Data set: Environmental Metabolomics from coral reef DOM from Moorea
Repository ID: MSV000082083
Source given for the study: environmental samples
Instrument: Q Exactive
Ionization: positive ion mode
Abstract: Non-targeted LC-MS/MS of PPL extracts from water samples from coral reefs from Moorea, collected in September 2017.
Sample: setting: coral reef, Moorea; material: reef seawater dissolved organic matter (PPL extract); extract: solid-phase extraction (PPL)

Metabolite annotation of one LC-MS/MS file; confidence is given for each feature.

spec = Spectrum(title="F1", rtS=687, precursorCharge="1+", precursor=524.4315, peak_list=[(489.3944,100,"C31H53O4+ (H2O + NH3 lost)"),(305.2838,98,"C21H37O+"),(471.3839,66,"C31H51O3+ (2 H2O + NH3 lost)"),(183.1382,44,"C11H19O2+"),(443.3889,36,"C30H51O2+ (CH7NO3 lost)"),(453.3733,35,"C31H49O2+ (H9NO3 lost)"),(137.1326,26,"C10H17+"),(123.0805,16,"C8H11O+"),(347.3315,15,"C24H43O+"),(507.4049,15,"C31H55O5+ (NH3 lost)")])
ID: C31H58NO5+; most likely C31H54O5 as [M+NH4]+. No structure assigned.

spec = Spectrum(title="F2", rtS=688, precursorCharge="1+", precursor=500.3950, peak_list=[(405.3369,100,"C26H45O3+ (C2H9NO3 lost)"),(469.3532,80,"C27H49O6+ (CH5N lost)"),(451.3425,77,"C27H47O5+ (CH7NO lost)"),(181.1225,71,"C11H17O2+"),(373.3108,61,"C25H41O2+"),(109.0649,49,"C7H9O+"),(121.1013,44,"C9H13+"),(141.0910,38,"C8H13O2+"),(167.1069,36,"C10H15O2+"),(345.3162,35)])
ID: C28H54NO6+; most likely C28H50O6 as [M+NH4]+. No structure assigned.

spec = Spectrum(title="F3", rtS=690, precursorCharge="1+", precursor=337.3103, peak_list=[(95.0856,100,"C7H11+"),(109.1013,81,"C8H13+"),(151.1484,71,"C11H19+"),(83.0858,58,"C6H11+"),(123.1171,52,"C9H15+"),(81.0702,50,"C6H9+"),(137.1326,36,"C10H17+"),(287.2726,35),(97.1014,29,"C7H13+"),(291.3048,28,"C21H39+ (CH2O2 lost)")])
ID: Ion formula C22H41O2+; adduct and structure open.

spec = Spectrum(title="F4", rtS=691, precursorCharge="1+", precursor=528.4264, peak_list=[(433.3687,100,"C28H49O3+ (C2H9NO3 lost)"),(415.3578,93,"C28H47O2+"),(83.0858,55,"C6H11+"),(123.1171,39,"C9H15+"),(443.3527,38,"C29H47O3+ (CH11NO3 lost)"),(219.1386,34,"C14H19O2+"),(461.3640,34,"C29H49O4+ (CH9NO2 lost)"),(97.1014,32,"C7H13+"),(109.1014,29,"C8H13+"),(401.3421,28,"C27H45O2+")])
ID: Ion formula C30H58NO6+; adduct and structure open.

spec = Spectrum(title="F5", rtS=692, precursorCharge="1+", precursor=642.5162, peak_list=[(89.0599,100,"C4H9O2+"),(133.0860,56,"C6H13O3+"),(85.1015,19,"C6H13+"),(533.4202,17),(177.1123,16,"C8H17O4+"),(483.3834,14),(83.0859,14,"C6H11+"),(515.4070,13),(501.3923,12),(455.3874,11)])
ID: C33H72NO10+; most likely C33H68O10 as [M+NH4]+. No structure assigned. Class: Organooxygen compounds.
Possible structures for C33H68O10 [M+NH4]+ (probability): CCCCCCCCCCCCCCCOCCOCCOCCOCCOCCOCCOCCOCCOCCO 0.48 | something else 0.52

spec = Spectrum(title="F6", rtS=693, precursorCharge="1+", precursor=486.3795, peak_list=[(237.1488,100,"C14H21O3+"),(219.1384,48,"C14H19O2+"),(191.1432,23,"C13H19O+"),(173.1327,22,"C13H17+"),(269.1749,19,"C15H25O4+"),(181.0861,13,"C10H13O3+"),(149.1327,8,"C11H17+"),(135.1169,6,"C10H15+"),(153.0912,5,"C9H13O2+"),(213.1123,4,"C11H17O4+")])
ID: Ion formula C27H52NO6+; adduct and structure open.

spec = Spectrum(title="F7", rtS=694, precursorCharge="1+", precursor=491.3350, peak_list=[(291.1566,100,"C15H24NaO4+"),(491.3350,52,"C27H48NaO6+ (precursor)"),(210.1856,3),(406.3406,3)])
ID: C27H48NaO6+; most likely C27H48O6 as [M+Na]+. No structure assigned. Another ion of the same compound would help confirm this.

spec = Spectrum(title="F8", rtS=707, precursorCharge="1+", precursor=425.3630, peak_list=[(365.3418,100,"C24H45O2+ (C2H4O2 lost)"),(151.1483,97,"C11H19+"),(95.0856,68,"C7H11+"),(83.0857,65,"C6H11+"),(347.3312,53,"C24H43O+ (C2H6O3 lost)"),(123.1169,52,"C9H15+"),(137.1326,47,"C10H17+"),(109.1013,40,"C8H13+"),(375.3260,31,"C25H43O2+ (CH6O2 lost)"),(319.3360,28,"C23H43+")])
ID: Ion formula C26H49O4+; adduct and structure open.
